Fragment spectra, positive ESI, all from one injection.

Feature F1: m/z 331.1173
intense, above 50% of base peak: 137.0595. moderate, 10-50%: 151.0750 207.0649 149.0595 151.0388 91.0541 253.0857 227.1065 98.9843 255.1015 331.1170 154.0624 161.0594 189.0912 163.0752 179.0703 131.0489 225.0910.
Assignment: The ion is C18H19O6+. (p = 0.99). Retention 8.8 min.
Assigned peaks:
- 331.1170 C18H19O6+ (precursor)
- 255.1015 C16H15O3+ (loss of C2H4O3)
- 253.0857 C16H13O3+ (loss of C2H6O3)
- 227.1065 C15H15O2+
- 225.0910 C15H13O2+
- 207.0649 C11H11O4+
- 189.0912 C12H13O2+
- 179.0703 C10H11O3+
- 163.0752 C10H11O2+
- 161.0594 C10H9O2+
- 154.0624 C8H10O3+•
- 151.0750 C9H11O2+
- 151.0388 C8H7O3+
- 149.0595 C9H9O2+
- 137.0595 C8H9O2+
- 131.0489 C9H7O+
- 91.0541 C7H7+

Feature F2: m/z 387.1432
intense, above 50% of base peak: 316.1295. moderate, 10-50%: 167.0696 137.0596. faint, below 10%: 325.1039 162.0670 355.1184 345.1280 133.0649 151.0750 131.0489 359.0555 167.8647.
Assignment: Tentative composition C21H23O7+. (p = 0.69). Retention 8.8 min.
Assigned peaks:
- 355.1184 C20H19O6+ (loss of CH4O)
- 316.1295 C18H20O5+•
- 167.0696 C9H11O3+
- 151.0750 C9H11O2+
- 137.0596 C8H9O2+
- 133.0649 C9H9O+
- 131.0489 C9H7O+

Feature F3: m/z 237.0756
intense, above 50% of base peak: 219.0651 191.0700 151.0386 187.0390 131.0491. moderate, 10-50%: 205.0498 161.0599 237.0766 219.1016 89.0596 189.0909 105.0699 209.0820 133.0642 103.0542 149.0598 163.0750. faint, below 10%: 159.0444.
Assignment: C12H13O5+; most likely C12H12O5 as [M+H]+. No structure assigned. (p = 0.86). Retention 9.0 min.
Assigned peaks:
- 237.0766 C12H13O5+ (precursor)
- 219.0651 C12H11O4+ (loss of H2O)
- 205.0498 C11H9O4+ (loss of CH4O)
- 191.0700 C11H11O3+ (loss of CH2O2)
- 187.0390 C11H7O3+ (loss of CH6O2)
- 163.0750 C10H11O2+ (loss of C2H2O3)
- 161.0599 C10H9O2+ (loss of C2H4O3)
- 159.0444 C10H7O2+ (loss of C2H6O3)
- 151.0386 C8H7O3+ (loss of C4H6O2)
- 149.0598 C9H9O2+ (loss of C3H4O3)
- 133.0642 C9H9O+
- 131.0491 C9H7O+
- 105.0699 C8H9+
- 103.0542 C8H7+
- 89.0596 C4H9O2+

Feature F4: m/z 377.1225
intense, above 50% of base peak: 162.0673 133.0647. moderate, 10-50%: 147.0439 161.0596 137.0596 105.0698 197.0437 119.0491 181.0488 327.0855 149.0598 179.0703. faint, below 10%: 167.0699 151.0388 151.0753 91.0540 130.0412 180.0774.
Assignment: C19H21O8+; most likely C19H20O8 as [M+H]+. No structure assigned. (p = 0.77). Retention 8.9 min.
Structure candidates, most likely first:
- COC(=O)c1cc(OC)c2c(c1)OC(c1ccc(O)c(OC)c1)C(CO)O2 as [M+H]+ (0.14)
- COc1cc(C(O)C(CO)Oc2c(OC)cc(C(=O)O)cc2OC)ccc1O as [M+H-H2O]+ (0.04)
- something else (0.82)
Assigned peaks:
- 327.0855 C18H15O6+ (loss of CH6O2)
- 197.0437 C9H9O5+
- 181.0488 C9H9O4+
- 179.0703 C10H11O3+
- 167.0699 C9H11O3+
- 162.0673 C10H10O2+•
- 161.0596 C10H9O2+
- 151.0753 C9H11O2+
- 151.0388 C8H7O3+
- 149.0598 C9H9O2+
- 147.0439 C9H7O2+
- 137.0596 C8H9O2+
- 133.0647 C9H9O+
- 119.0491 C8H7O+
- 105.0698 C8H9+
- 91.0540 C7H7+

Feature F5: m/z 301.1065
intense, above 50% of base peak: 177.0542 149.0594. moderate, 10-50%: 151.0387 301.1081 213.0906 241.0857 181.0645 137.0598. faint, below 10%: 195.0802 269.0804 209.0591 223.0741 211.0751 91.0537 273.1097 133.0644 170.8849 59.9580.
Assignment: The ion is C17H17O5+. (p = 1.00). Retention 9.0 min.
Assigned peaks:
- 301.1081 C17H17O5+ (precursor)
- 269.0804 C16H13O4+ (loss of CH4O)
- 241.0857 C15H13O3+ (loss of C2H4O2)
- 223.0741 C15H11O2+ (loss of C2H6O3)
- 213.0906 C14H13O2+ (loss of C3H4O3)
- 211.0751 C14H11O2+ (loss of C3H6O3)
- 209.0591 C14H9O2+ (loss of C3H8O3)
- 195.0802 C14H11O+
- 181.0645 C13H9O+
- 177.0542 C10H9O3+
- 151.0387 C8H7O3+
- 149.0594 C9H9O2+
- 137.0598 C8H9O2+
- 133.0644 C9H9O+
- 91.0537 C7H7+

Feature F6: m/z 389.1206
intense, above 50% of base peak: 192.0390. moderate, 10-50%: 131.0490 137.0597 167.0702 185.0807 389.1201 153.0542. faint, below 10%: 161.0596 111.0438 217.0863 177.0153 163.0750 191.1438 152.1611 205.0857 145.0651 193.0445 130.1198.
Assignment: C18H22NaO8+; most likely C18H22O8 as [M+Na]+. No structure assigned. (p = 0.91). Retention 8.7 min.
Structure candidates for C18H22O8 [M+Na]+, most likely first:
- COc1cc(C(O)C(CO)Oc2c(OC)cc(O)cc2OC)ccc1O (0.14)
- COc1cc(C(O)COc2c(OC)cc(O)cc2OC)cc(OC)c1O (in silico) (0.03)
- something else (0.83)
Assigned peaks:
- 389.1201 C18H22NaO8+ (precursor)
- 192.0390 C8H9NaO4+•
- 185.0807 C9H13O4+
- 167.0702 C9H11O3+
- 161.0596 C10H9O2+
- 153.0542 C8H9O3+
- 137.0597 C8H9O2+
- 131.0490 C9H7O+
- 111.0438 C6H7O2+

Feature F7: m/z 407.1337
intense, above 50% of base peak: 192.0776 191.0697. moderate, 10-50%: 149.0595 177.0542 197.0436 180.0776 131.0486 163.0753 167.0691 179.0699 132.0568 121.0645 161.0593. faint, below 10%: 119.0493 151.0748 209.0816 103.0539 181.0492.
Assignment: Tentative composition C20H23O9+. (p = 0.65). Retention 8.8 min.
Assigned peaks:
- 209.0816 C11H13O4+
- 197.0436 C9H9O5+
- 192.0776 C11H12O3+•
- 191.0697 C11H11O3+
- 181.0492 C9H9O4+
- 180.0776 C10H12O3+•
- 179.0699 C10H11O3+
- 177.0542 C10H9O3+
- 167.0691 C9H11O3+
- 163.0753 C10H11O2+
- 161.0593 C10H9O2+
- 151.0748 C9H11O2+
- 149.0595 C9H9O2+
- 132.0568 C9H8O+•
- 131.0486 C9H7O+
- 121.0645 C8H9O+
- 119.0493 C8H7O+
- 103.0539 C8H7+

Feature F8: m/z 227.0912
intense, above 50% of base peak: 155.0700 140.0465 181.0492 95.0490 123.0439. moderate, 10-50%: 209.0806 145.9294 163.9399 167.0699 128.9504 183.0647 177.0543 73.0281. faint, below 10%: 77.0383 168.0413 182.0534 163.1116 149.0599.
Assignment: The ion is C11H15O5+. (p = 1.00). Retention 8.7 min.
Assigned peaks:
- 209.0806 C11H13O4+ (loss of H2O)
- 183.0647 C9H11O4+ (loss of C2H4O)
- 181.0492 C9H9O4+ (loss of C2H6O)
- 177.0543 C10H9O3+ (loss of CH6O2)
- 167.0699 C9H11O3+ (loss of C2H4O2)
- 155.0700 C8H11O3+ (loss of C3H4O2)
- 149.0599 C9H9O2+ (loss of C2H6O3)
- 140.0465 C7H8O3+•
- 123.0439 C7H7O2+
- 95.0490 C6H7O+
- 77.0383 C6H5+
- 73.0281 C3H5O2+

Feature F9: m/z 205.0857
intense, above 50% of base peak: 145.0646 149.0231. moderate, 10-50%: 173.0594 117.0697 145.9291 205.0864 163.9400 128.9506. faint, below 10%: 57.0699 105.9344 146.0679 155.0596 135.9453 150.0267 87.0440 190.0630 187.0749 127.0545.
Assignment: The ion is C12H13O3+. (p = 1.00). Retention 8.9 min.
Assigned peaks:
- 205.0864 C12H13O3+ (precursor)
- 187.0749 C12H11O2+ (loss of H2O)
- 173.0594 C11H9O2+ (loss of CH4O)
- 149.0231 C8H5O3+ (loss of C4H8)
- 145.0646 C10H9O+ (loss of C2H4O2)
- 117.0697 C9H9+ (loss of C3H4O3)
- 87.0440 C4H7O2+
- 57.0699 C4H9+

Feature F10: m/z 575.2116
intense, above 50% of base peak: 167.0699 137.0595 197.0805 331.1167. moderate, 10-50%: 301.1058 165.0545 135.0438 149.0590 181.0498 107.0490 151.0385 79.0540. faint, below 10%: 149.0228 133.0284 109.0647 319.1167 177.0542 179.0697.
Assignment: C29H35O12+; most likely C29H34O12 as [M+H]+. No structure assigned. (p = 0.92). Retention 9.0 min.
Assigned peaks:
- 331.1167 C18H19O6+
- 319.1167 C17H19O6+
- 301.1058 C17H17O5+
- 197.0805 C10H13O4+
- 181.0498 C9H9O4+
- 179.0697 C10H11O3+
- 177.0542 C10H9O3+
- 167.0699 C9H11O3+
- 165.0545 C9H9O3+
- 151.0385 C8H7O3+
- 149.0590 C9H9O2+
- 149.0228 C8H5O3+
- 137.0595 C8H9O2+
- 135.0438 C8H7O2+
- 133.0284 C8H5O2+
- 109.0647 C7H9O+
- 107.0490 C7H7O+
- 79.0540 C6H7+

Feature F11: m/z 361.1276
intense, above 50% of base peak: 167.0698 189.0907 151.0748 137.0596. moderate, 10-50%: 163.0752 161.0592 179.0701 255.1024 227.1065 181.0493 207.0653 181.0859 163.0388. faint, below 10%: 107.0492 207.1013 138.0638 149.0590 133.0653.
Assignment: The ion is C19H21O7+. (p = 0.99). Retention 8.9 min.
Assigned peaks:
- 255.1024 C16H15O3+
- 227.1065 C15H15O2+
- 207.1013 C12H15O3+
- 207.0653 C11H11O4+
- 189.0907 C12H13O2+
- 181.0859 C10H13O3+
- 181.0493 C9H9O4+
- 179.0701 C10H11O3+
- 167.0698 C9H11O3+
- 163.0752 C10H11O2+
- 163.0388 C9H7O3+
- 161.0592 C10H9O2+
- 151.0748 C9H11O2+
- 149.0590 C9H9O2+
- 137.0596 C8H9O2+
- 133.0653 C9H9O+
- 107.0492 C7H7O+

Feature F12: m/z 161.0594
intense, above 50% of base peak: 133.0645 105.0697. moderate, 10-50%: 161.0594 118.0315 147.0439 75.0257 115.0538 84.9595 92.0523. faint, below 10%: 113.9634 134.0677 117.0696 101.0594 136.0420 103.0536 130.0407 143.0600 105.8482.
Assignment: The ion is C10H9O2+. (p = 1.00). Retention 8.9 min.
Assigned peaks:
- 161.0594 C10H9O2+ (precursor)
- 147.0439 C9H7O2+ (loss of CH2)
- 133.0645 C9H9O+ (loss of CO)
- 117.0696 C9H9+ (loss of CO2)
- 115.0538 C9H7+ (loss of CH2O2)
- 105.0697 C8H9+ (loss of C2O2)
- 103.0536 C8H7+ (loss of C2H2O2)

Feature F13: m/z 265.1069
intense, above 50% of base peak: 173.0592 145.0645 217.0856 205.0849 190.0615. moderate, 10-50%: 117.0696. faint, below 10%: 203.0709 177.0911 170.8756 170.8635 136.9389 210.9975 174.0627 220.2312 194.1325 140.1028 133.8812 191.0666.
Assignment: The ion is C14H17O5+. Possibly formed in the source. (p = 1.00). Retention 8.8 min.
Assigned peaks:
- 217.0856 C13H13O3+ (loss of CH4O2)
- 205.0849 C12H13O3+ (loss of C2H4O2)
- 203.0709 C12H11O3+ (loss of C2H6O2)
- 190.0615 C11H10O3+•
- 177.0911 C11H13O2+ (loss of C3H4O3)
- 173.0592 C11H9O2+ (loss of C3H8O3)
- 145.0645 C10H9O+
- 117.0696 C9H9+

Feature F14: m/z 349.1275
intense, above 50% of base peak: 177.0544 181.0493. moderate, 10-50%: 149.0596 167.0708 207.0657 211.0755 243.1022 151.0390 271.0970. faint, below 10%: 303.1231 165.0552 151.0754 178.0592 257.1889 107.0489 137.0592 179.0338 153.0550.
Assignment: C18H21O7+; most likely C18H20O7 as [M+H]+. No structure assigned. (p = 0.99). Retention 9.0 min.
Assigned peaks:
- 303.1231 C17H19O5+ (loss of CH2O2)
- 271.0970 C16H15O4+ (loss of C2H6O3)
- 243.1022 C15H15O3+
- 211.0755 C14H11O2+
- 207.0657 C11H11O4+
- 181.0493 C9H9O4+
- 179.0338 C9H7O4+
- 177.0544 C10H9O3+
- 167.0708 C9H11O3+
- 165.0552 C9H9O3+
- 153.0550 C8H9O3+
- 151.0754 C9H11O2+
- 151.0390 C8H7O3+
- 149.0596 C9H9O2+
- 137.0592 C8H9O2+
- 107.0489 C7H7O+

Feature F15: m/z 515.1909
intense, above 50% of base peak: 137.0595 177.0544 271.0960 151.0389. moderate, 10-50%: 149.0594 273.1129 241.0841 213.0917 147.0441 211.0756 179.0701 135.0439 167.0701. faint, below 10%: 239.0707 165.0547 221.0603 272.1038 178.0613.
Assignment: Tentative composition C27H31O10+. (p = 0.81). Retention 8.9 min.
Assigned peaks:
- 273.1129 C16H17O4+
- 271.0960 C16H15O4+
- 239.0707 C15H11O3+
- 221.0603 C15H9O2+
- 213.0917 C14H13O2+
- 211.0756 C14H11O2+
- 179.0701 C10H11O3+
- 177.0544 C10H9O3+
- 167.0701 C9H11O3+
- 165.0547 C9H9O3+
- 151.0389 C8H7O3+
- 149.0594 C9H9O2+
- 147.0441 C9H7O2+
- 137.0595 C8H9O2+
- 135.0439 C8H7O2+

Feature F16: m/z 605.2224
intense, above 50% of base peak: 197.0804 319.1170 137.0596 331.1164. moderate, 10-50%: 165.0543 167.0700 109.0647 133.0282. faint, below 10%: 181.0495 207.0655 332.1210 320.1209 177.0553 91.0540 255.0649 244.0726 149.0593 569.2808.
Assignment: C30H37O13+; most likely C30H36O13 as [M+H]+. No structure assigned. (p = 0.87). Retention 8.9 min.
Assigned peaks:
- 331.1164 C18H19O6+
- 319.1170 C17H19O6+
- 207.0655 C11H11O4+
- 197.0804 C10H13O4+
- 181.0495 C9H9O4+
- 177.0553 C10H9O3+
- 167.0700 C9H11O3+
- 165.0543 C9H9O3+
- 137.0596 C8H9O2+
- 133.0282 C8H5O2+
- 109.0647 C7H9O+

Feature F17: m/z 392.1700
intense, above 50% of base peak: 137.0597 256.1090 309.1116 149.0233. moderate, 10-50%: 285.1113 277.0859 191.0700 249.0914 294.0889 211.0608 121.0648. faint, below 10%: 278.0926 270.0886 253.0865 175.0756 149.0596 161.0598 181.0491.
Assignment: C20H26NO7+; most likely C20H22O7 as [M+NH4]+. No structure assigned. (p = 0.93). Retention 8.9 min.
Assigned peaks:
- 309.1116 C19H17O4+ (loss of CH9NO3)
- 294.0889 C18H14O4+•
- 285.1113 C17H17O4+
- 277.0859 C18H13O3+
- 256.1090 C16H16O3+•
- 249.0914 C17H13O2+
- 211.0608 C10H11O5+
- 191.0700 C11H11O3+
- 181.0491 C9H9O4+
- 175.0756 C11H11O2+
- 161.0598 C10H9O2+
- 149.0596 C9H9O2+
- 149.0233 C8H5O3+
- 137.0597 C8H9O2+
- 121.0648 C8H9O+

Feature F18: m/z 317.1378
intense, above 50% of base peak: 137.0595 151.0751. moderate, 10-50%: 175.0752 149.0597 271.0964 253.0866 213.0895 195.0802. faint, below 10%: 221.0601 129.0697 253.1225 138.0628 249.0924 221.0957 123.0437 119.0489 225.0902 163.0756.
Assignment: C18H21O5+; most likely C18H20O5 as [M+H]+. No structure assigned. (p = 0.94). Retention 8.9 min.
Assigned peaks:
- 271.0964 C16H15O4+ (loss of C2H6O)
- 253.1225 C17H17O2+ (loss of CH2O2 + H2O)
- 253.0866 C16H13O3+ (loss of C2H8O2)
- 225.0902 C15H13O2+ (loss of C3H8O3)
- 221.0957 C16H13O+ (loss of C2H8O4)
- 221.0601 C15H9O2+ (loss of C3H12O3)
- 195.0802 C14H11O+
- 175.0752 C11H11O2+
- 163.0756 C10H11O2+
- 151.0751 C9H11O2+
- 149.0597 C9H9O2+
- 137.0595 C8H9O2+
- 129.0697 C10H9+
- 123.0437 C7H7O2+
- 119.0489 C8H7O+

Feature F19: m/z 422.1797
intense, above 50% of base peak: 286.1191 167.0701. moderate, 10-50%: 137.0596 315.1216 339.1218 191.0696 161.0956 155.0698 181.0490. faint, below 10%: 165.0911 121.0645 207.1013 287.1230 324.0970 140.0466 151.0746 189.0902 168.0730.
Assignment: C21H28NO8+; most likely C21H24O8 as [M+NH4]+. No structure assigned. (p = 0.92). Retention 8.9 min.
Assigned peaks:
- 339.1218 C20H19O5+ (loss of CH9NO3)
- 315.1216 C18H19O5+
- 286.1191 C17H18O4+•
- 207.1013 C12H15O3+
- 191.0696 C11H11O3+
- 189.0902 C12H13O2+
- 181.0490 C9H9O4+
- 167.0701 C9H11O3+
- 165.0911 C10H13O2+
- 161.0956 C11H13O+
- 155.0698 C8H11O3+
- 151.0746 C9H11O2+
- 137.0596 C8H9O2+
- 121.0645 C8H9O+

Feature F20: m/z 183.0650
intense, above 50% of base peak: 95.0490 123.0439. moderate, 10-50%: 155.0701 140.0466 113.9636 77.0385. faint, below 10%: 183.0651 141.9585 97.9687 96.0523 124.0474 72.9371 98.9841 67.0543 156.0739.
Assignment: Level 2: Syringaldehyde | C9H10O4 | [M+H]+ | COc1cc(C=O)cc(OC)c1O Regioisomers cannot be ruled out by MS2. Class: Phenols. Retention 8.7 min.
Assigned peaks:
- 183.0651 C9H11O4+ (precursor)
- 155.0701 C8H11O3+ (loss of CO)
- 140.0466 C7H8O3+•
- 123.0439 C7H7O2+ (loss of C2H4O2)
- 95.0490 C6H7O+ (loss of C3H4O3)
- 77.0385 C6H5+ phenyl
- 67.0543 C5H7+

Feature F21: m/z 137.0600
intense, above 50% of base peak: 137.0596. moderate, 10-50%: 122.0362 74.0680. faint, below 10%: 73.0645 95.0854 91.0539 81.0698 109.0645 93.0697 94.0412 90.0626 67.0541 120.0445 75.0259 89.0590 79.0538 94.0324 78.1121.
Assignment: The ion is C8H9O2+. (p = 0.99). Retention 9.0 min.
Assigned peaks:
- 137.0596 C8H9O2+ (precursor)
- 122.0362 C7H6O2+•
- 109.0645 C7H9O+ (loss of CO)
- 94.0412 C6H6O+•
- 93.0697 C7H9+ (loss of CO2)
- 91.0539 C7H7+ (loss of CH2O2)
- 81.0698 C6H9+ (loss of C2O2)
- 79.0538 C6H7+ (loss of C2H2O2)
- 67.0541 C5H7+ (loss of C3H2O2)

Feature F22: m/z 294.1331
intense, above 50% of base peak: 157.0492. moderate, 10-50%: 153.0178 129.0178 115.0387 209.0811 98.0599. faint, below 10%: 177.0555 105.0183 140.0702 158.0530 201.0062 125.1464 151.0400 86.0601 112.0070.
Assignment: The ion is C15H20NO5+. (p = 0.97). Retention 8.7 min.
Assigned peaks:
- 209.0811 C11H13O4+ (loss of C4H7NO)
- 157.0492 C7H9O4+
- 153.0178 C7H5O4+
- 129.0178 C5H5O4+
- 115.0387 C5H7O3+
- 98.0599 C5H8NO+

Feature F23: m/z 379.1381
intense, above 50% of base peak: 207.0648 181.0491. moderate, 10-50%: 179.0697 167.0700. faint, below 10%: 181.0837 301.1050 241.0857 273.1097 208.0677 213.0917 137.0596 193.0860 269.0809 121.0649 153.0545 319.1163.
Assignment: C19H23O8+; most likely C19H22O8 as [M+H]+. No structure assigned. (p = 0.96). Retention 8.8 min.
Structure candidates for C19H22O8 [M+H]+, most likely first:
- COc1cc(C(=O)C(CO)c2cc(OC)c(O)c(OC)c2)cc(OC)c1O (0.19)
- COc1cc(C(=O)C(CO)Oc2c(OC)cccc2OC)cc(OC)c1O (0.07)
- something else (0.74)
Assigned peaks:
- 301.1050 C17H17O5+ (loss of C2H6O3)
- 241.0857 C15H13O3+
- 207.0648 C11H11O4+
- 181.0491 C9H9O4+
- 179.0697 C10H11O3+
- 167.0700 C9H11O3+

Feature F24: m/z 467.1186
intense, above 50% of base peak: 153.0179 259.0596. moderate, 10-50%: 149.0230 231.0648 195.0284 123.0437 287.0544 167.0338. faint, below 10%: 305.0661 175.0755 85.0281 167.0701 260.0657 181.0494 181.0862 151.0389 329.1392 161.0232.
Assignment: Taxifolin 7-glucoside, O=C1c2c(O)cc(OC3OC(CO)C(O)C(O)C3O)cc2OC(c2ccc(O)c(O)c2)C1O or a close isomer (C21H22O12, [M+H]+). Class: Flavonoids. (p = 0.94). Retention 8.7 min.
Structure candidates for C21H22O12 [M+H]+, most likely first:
- Taxifolin 7-glucoside, O=C1c2c(O)cc(OC3OC(CO)C(O)C(O)C3O)cc2OC(c2ccc(O)c(O)c2)C1O (0.06)
- Taxifolin-3-glucoside, O=C1c2c(O)cc(O)cc2OC(c2ccc(O)c(O)c2)C1OC1OC(CO)C(O)C(O)C1O (0.05)
- O=C1c2c(O)cc(O)cc2OC(c2ccc(O)c(OC3OC(CO)C(O)C(O)C3O)c2)C1O (0.04)
- something else (0.85)
Assigned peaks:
- 305.0661 C15H13O7+
- 287.0544 C15H11O6+
- 259.0596 C14H11O5+
- 231.0648 C13H11O4+
- 195.0284 C9H7O5+
- 181.0494 C9H9O4+
- 175.0755 C11H11O2+
- 167.0701 C9H11O3+
- 167.0338 C8H7O4+
- 153.0179 C7H5O4+
- 149.0230 C8H5O3+
- 123.0437 C7H7O2+
- 85.0281 C4H5O2+

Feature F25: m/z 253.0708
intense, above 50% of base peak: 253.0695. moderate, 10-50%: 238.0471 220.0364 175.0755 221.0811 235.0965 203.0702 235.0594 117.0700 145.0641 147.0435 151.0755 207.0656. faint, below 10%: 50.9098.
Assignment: Tentative composition C12H13O6+. (p = 0.82). Retention 8.7 min.
Assigned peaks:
- 253.0695 C12H13O6+ (precursor)
- 238.0471 C11H10O6+•
- 235.0594 C12H11O5+ (loss of H2O)
- 220.0364 C11H8O5+•
- 207.0656 C11H11O4+ (loss of CH2O2)
- 175.0755 C11H11O2+ (loss of CH2O4)
- 151.0755 C9H11O2+
- 147.0435 C9H7O2+
- 145.0641 C10H9O+
- 117.0700 C9H9+

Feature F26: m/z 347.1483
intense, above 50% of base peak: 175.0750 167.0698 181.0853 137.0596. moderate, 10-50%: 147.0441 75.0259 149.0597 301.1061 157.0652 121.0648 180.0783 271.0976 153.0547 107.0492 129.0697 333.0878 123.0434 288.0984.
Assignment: The ion is C19H23O6+. (p = 1.00). Retention 8.8 min.
Assigned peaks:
- 301.1061 C17H17O5+ (loss of C2H6O)
- 288.0984 C16H16O5+•
- 271.0976 C16H15O4+ (loss of C3H8O2)
- 181.0853 C10H13O3+
- 180.0783 C10H12O3+•
- 175.0750 C11H11O2+
- 167.0698 C9H11O3+
- 157.0652 C11H9O+
- 153.0547 C8H9O3+
- 149.0597 C9H9O2+
- 147.0441 C9H7O2+
- 137.0596 C8H9O2+
- 129.0697 C10H9+
- 123.0434 C7H7O2+
- 121.0648 C8H9O+
- 107.0492 C7H7O+

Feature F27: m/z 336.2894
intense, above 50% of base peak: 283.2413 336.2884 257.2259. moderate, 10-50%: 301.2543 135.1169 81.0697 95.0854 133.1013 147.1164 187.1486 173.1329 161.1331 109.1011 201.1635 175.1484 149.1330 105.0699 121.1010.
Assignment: The ion is C21H38NO2+. Class: Steroids and steroid derivatives. (p = 1.00). Retention 8.7 min.
Assigned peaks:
- 336.2884 C21H38NO2+ (precursor)
- 283.2413 C21H31+ (loss of 2 H2O + NH3)
- 257.2259 C19H29+ (loss of C2H9NO2)
- 175.1484 C13H19+
- 173.1329 C13H17+
- 161.1331 C12H17+
- 149.1330 C11H17+
- 147.1164 C11H15+
- 135.1169 C10H15+
- 133.1013 C10H13+
- 121.1010 C9H13+
- 109.1011 C8H13+
- 105.0699 C8H9+
- 95.0854 C7H11+
- 81.0697 C6H9+

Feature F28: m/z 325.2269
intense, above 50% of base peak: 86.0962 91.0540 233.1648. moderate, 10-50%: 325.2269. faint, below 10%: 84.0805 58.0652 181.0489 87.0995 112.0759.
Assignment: C21H29N2O, seen as [M]+. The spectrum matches Denatonium, CC[N+](CC)(CC(=O)Nc1c(C)cccc1C)Cc1ccccc1 (MSI level 2). Regioisomers cannot be ruled out by MS2. Retention 8.9 min.
Assigned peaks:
- 325.2269 C21H29N2O+ (precursor)
- 233.1648 C14H21N2O+ (loss of C7H8)
- 112.0759 C6H10NO+
- 91.0540 C7H7+ benzyl/tropylium
- 86.0962 C5H12N+
- 84.0805 C5H10N+
- 58.0652 C3H8N+

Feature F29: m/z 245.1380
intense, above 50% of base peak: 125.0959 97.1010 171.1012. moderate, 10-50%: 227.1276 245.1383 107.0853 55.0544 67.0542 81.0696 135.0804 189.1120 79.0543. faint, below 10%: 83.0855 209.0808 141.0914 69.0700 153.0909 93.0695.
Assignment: The ion is C12H21O5+. (p = 1.00). Retention 8.9 min.
Assigned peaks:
- 245.1383 C12H21O5+ (precursor)
- 227.1276 C12H19O4+ (loss of H2O)
- 189.1120 C9H17O4+ (loss of C3H4O)
- 171.1012 C9H15O3+ (loss of C3H6O2)
- 153.0909 C9H13O2+ (loss of C3H8O3)
- 141.0914 C8H13O2+
- 135.0804 C9H11O+
- 125.0959 C8H13O+
- 107.0853 C8H11+
- 97.1010 C7H13+
- 93.0695 C7H9+
- 83.0855 C6H11+
- 81.0696 C6H9+
- 79.0543 C6H7+
- 69.0700 C5H9+
- 67.0542 C5H7+
- 55.0544 C4H7+

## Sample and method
The study covers: Bacteria, Fungi
Acquired on: Q Exactive Plus
Study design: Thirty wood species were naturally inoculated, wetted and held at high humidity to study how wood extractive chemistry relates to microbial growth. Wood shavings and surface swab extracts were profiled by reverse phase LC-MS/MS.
Extract: 50% methanol soak
Material: wood shavings extract
Method: reverse phase LC-MS/MS, Q Exactive Plus
Dataset: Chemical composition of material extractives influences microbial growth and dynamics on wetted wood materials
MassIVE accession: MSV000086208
